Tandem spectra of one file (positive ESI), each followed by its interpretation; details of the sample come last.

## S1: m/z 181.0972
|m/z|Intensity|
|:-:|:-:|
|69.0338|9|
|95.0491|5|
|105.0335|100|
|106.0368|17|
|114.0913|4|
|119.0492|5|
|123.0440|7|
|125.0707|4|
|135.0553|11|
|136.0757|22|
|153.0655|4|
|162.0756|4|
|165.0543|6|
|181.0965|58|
Composition C9H13N2O2+; not identified further. Possibly formed in the source. Estimated probability 0.98. It comes off at 0.5 min.
Assigned peaks: 69.0338 C4H5O+ | 95.0491 C6H7O+ loss of C3H6N2O | 105.0335 C7H5O+ loss of C2H8N2O | 114.0913 C6H12NO+ loss of C3HNO | 119.0492 C8H7O+ loss of CH6N2O | 123.0440 C7H7O2+ loss of C2H6N2 | 125.0707 C6H9N2O+ loss of C3H4O | 135.0553 C7H7N2O+ loss of C2H6O | 136.0757 C8H10NO+ loss of CH3NO | 181.0965 C9H13N2O2+ (precursor)

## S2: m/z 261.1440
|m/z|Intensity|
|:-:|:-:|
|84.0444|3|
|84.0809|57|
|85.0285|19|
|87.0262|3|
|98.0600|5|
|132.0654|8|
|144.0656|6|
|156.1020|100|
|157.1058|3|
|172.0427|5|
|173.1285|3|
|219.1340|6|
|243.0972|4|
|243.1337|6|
C11H21N2O5+; most likely C11H20N2O5 as [M+H]+. No structure assigned. Class: Carboxylic acids and derivatives. Estimated probability 0.95. It comes off at 0.5 min.
Chance of each structure for C11H20N2O5 [M+H]+: CC(=O)NC(CCCCNC(C)C(=O)O)C(=O)O 7% | CC(=O)NC(CCCCNC(=O)C(C)O)C(=O)O (in silico) 3% | not listed 90%
Assigned peaks: 84.0809 C5H10N+ | 85.0285 C4H5O2+ | 98.0600 C5H8NO+ | 132.0654 C5H10NO3+ | 144.0656 C6H10NO3+ | 156.1020 C8H14NO2+ | 219.1340 C9H19N2O4+ loss of C2H2O | 243.1337 C11H19N2O4+ loss of H2O

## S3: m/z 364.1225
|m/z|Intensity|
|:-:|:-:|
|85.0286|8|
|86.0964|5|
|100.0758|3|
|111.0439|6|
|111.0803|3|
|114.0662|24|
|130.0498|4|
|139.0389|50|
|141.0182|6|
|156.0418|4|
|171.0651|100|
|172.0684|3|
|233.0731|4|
C14H22NO10+; most likely C14H18O10 as [M+NH4]+. No structure assigned. Class: Organooxygen compounds. Estimated probability 0.95. It comes off at 0.6 min.
Assigned peaks: 85.0286 C4H5O2+ | 111.0439 C6H7O2+ | 139.0389 C7H7O3+ | 141.0182 C6H5O4+ | 171.0651 C8H11O4+

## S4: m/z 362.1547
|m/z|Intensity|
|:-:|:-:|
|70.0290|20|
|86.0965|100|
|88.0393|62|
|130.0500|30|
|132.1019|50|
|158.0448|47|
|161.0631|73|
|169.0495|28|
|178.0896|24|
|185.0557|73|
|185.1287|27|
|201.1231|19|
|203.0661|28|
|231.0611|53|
C14H24N3O8+; most likely C14H23N3O8 as [M+H]+. No structure assigned. Class: Polypeptides. Estimated probability 0.99. It comes off at 0.7 min.
Chance of each structure for C14H23N3O8 [M+H]+: Asp-Asp-Ile, CCC(C)C(NC(=O)C(CC(=O)O)NC(=O)C(N)CC(=O)O)C(=O)O 13% | Asp-Asp-Leu, CC(C)CC(NC(=O)C(CC(=O)O)NC(=O)C(N)CC(=O)O)C(=O)O 11% | not listed 76%
Assigned peaks: 70.0290 C3H4NO+ | 86.0965 C5H12N+ | 88.0393 C3H6NO2+ | 130.0500 C5H8NO3+ | 132.1019 C6H14NO2+ | 158.0448 C6H8NO4+ | 169.0495 C8H9O4+ | 185.0557 C7H9N2O4+ | 185.1287 C9H17N2O2+ | 201.1231 C9H17N2O3+ | 203.0661 C7H11N2O5+ | 231.0611 C8H11N2O6+

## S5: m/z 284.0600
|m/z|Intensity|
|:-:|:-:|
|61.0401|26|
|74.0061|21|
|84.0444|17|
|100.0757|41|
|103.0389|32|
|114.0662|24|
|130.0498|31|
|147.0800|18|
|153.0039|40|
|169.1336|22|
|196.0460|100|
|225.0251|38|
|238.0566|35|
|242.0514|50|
C9H18NO5S2+; most likely C9H17NO5S2 as [M+H]+. No structure assigned. Class: Carboxylic acids and derivatives. Estimated probability 0.96. It comes off at 0.7 min.
Chance of each structure for C9H17NO5S2 [M+H]+: CC(=O)NC(CSCCCS(C)(=O)=O)C(=O)O (in silico) 13% | 2-acetamido-3-(2-ethylsulfonylethylsulfanyl)propanoic acid, CCS(=O)(=O)CCSCC(NC(C)=O)C(=O)O 6% | not listed 81%
Assigned peaks: 74.0061 C2H4NS+ | 84.0444 C4H6NO+ | 100.0757 C5H10NO+ | 103.0389 C4H7O3+ | 130.0498 C5H8NO3+ | 153.0039 C4H9O2S2+ | 196.0460 C6H14NO2S2+ loss of C3H4O3 | 225.0251 C7H13O4S2+ loss of C2H5NO | 238.0566 C8H16NO3S2+ loss of CH2O2 | 242.0514 C7H16NO4S2+ loss of C2H2O

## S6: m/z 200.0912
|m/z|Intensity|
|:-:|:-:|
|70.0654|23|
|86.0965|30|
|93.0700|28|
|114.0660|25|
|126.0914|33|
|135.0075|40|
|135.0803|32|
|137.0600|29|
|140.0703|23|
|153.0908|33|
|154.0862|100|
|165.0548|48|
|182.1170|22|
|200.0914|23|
Composition C9H14NO4+; not identified further. Estimated probability 0.96. It comes off at 0.7 min.
Assigned peaks: 70.0654 C4H8N+ | 86.0965 C5H12N+ | 93.0700 C7H9+ | 126.0914 C7H12NO+ loss of C2H2O3 | 137.0600 C8H9O2+ loss of CH5NO2 | 140.0703 C7H10NO2+ loss of C2H4O2 | 154.0862 C8H12NO2+ loss of CH2O2 | 165.0548 C9H9O3+ loss of H2O + NH3 | 200.0914 C9H14NO4+ (precursor)

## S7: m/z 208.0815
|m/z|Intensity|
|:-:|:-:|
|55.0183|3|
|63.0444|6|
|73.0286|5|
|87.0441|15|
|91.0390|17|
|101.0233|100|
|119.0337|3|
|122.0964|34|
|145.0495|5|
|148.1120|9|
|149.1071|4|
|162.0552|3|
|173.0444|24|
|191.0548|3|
Composition C7H14NO6+; not identified further. Estimated probability 0.94. It comes off at 0.7 min.
Assigned peaks: 63.0444 C2H7O2+ | 73.0286 C3H5O2+ | 87.0441 C4H7O2+ | 91.0390 C3H7O3+ | 101.0233 C4H5O3+ | 145.0495 C6H9O4+ loss of CH5NO2 | 173.0444 C7H9O5+ loss of H2O + NH3

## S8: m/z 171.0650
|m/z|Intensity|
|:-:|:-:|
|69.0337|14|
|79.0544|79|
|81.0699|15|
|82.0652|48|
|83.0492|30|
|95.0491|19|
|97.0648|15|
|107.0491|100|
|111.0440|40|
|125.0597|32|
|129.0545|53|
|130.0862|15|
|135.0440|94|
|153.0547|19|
Composition C8H11O4+; not identified further. Estimated probability 1.00. It comes off at 0.8 min.
Assigned peaks: 69.0337 C4H5O+ | 79.0544 C6H7+ loss of C2H4O4 | 81.0699 C6H9+ loss of C2H2O4 | 83.0492 C5H7O+ loss of C3H4O3 | 95.0491 C6H7O+ loss of C2H4O3 | 97.0648 C6H9O+ loss of C2H2O3 | 107.0491 C7H7O+ loss of CH2O2 + H2O | 111.0440 C6H7O2+ loss of C2H4O2 | 125.0597 C7H9O2+ loss of CH2O2 | 129.0545 C6H9O3+ loss of C2H2O | 135.0440 C8H7O2+ loss of 2 H2O | 153.0547 C8H9O3+ loss of H2O

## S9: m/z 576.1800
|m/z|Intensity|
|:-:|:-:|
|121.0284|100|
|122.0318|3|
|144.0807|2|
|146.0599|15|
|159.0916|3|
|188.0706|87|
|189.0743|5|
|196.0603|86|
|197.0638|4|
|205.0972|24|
No confident match or formula. It comes off at 0.9 min.

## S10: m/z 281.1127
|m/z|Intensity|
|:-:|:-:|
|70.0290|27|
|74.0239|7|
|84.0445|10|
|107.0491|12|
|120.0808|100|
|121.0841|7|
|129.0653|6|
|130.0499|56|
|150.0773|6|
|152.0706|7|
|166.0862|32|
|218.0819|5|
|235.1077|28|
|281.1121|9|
Composition C13H17N2O5+; not identified further. Estimated probability 1.00. It comes off at 0.9 min.
Assigned peaks: 70.0290 C3H4NO+ | 74.0239 C2H4NO2+ | 84.0445 C4H6NO+ | 107.0491 C7H7O+ | 120.0808 C8H10N+ | 129.0653 C5H9N2O2+ | 130.0499 C5H8NO3+ | 152.0706 C8H10NO2+ | 166.0862 C9H12NO2+ | 218.0819 C12H12NO3+ loss of CH5NO2 | 235.1077 C12H15N2O3+ loss of CH2O2 | 281.1121 C13H17N2O5+ (precursor)

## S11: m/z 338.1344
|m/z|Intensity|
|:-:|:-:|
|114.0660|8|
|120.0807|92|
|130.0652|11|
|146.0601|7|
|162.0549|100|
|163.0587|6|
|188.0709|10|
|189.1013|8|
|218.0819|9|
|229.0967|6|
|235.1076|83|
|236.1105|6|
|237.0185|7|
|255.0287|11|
C15H20N3O6+; most likely C15H19N3O6 as [M+H]+. No structure assigned. Estimated probability 0.99. It comes off at 0.9 min.
Chance of each structure for C15H19N3O6 [M+H]+: Asp-Phe-Gly, NC(CC(=O)O)C(=O)NC(Cc1ccccc1)C(=O)NCC(=O)O 9% | NC(CC(=O)NC(Cc1ccccc1)C(=O)NCC(=O)O)C(=O)O (in silico) 4% | not listed 87%
Assigned peaks: 114.0660 C4H8N3O+ | 120.0807 C8H10N+ | 130.0652 C9H8N+ | 146.0601 C9H8NO+ | 162.0549 C9H8NO2+ | 188.0709 C11H10NO2+ | 189.1013 C11H13N2O+ | 218.0819 C12H12NO3+ | 229.0967 C13H13N2O2+ | 235.1076 C12H15N2O3+

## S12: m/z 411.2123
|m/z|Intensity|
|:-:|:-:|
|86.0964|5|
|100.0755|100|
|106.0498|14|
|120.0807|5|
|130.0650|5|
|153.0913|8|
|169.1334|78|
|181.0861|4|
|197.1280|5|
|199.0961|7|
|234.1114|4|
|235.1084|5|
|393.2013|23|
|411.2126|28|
Level 4: C20H30N2O7 | [M+H]+. It comes off at 1.1 min.
Assigned peaks: 86.0964 C5H12N+ | 100.0755 C5H10NO+ | 106.0498 C3H8NO3+ | 120.0807 C8H10N+ | 130.0650 C9H8N+ | 153.0913 C9H13O2+ | 169.1334 C9H17N2O+ | 181.0861 C10H13O3+ | 197.1280 C10H17N2O2+ | 199.0961 C10H15O4+ | 234.1114 C13H16NO3+ | 235.1084 C12H15N2O3+ | 393.2013 C20H29N2O6+ loss of H2O | 411.2126 C20H31N2O7+ (precursor)

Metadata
Sample origin: Homo sapiens
MS platform: Q Exactive
Preparation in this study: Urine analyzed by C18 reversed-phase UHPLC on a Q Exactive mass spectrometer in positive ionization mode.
Material: urine
Clinical group: healthy
Method: C18 RP-UHPLC positive mode, Q Exactive
Title: SEED Grants - - Urine
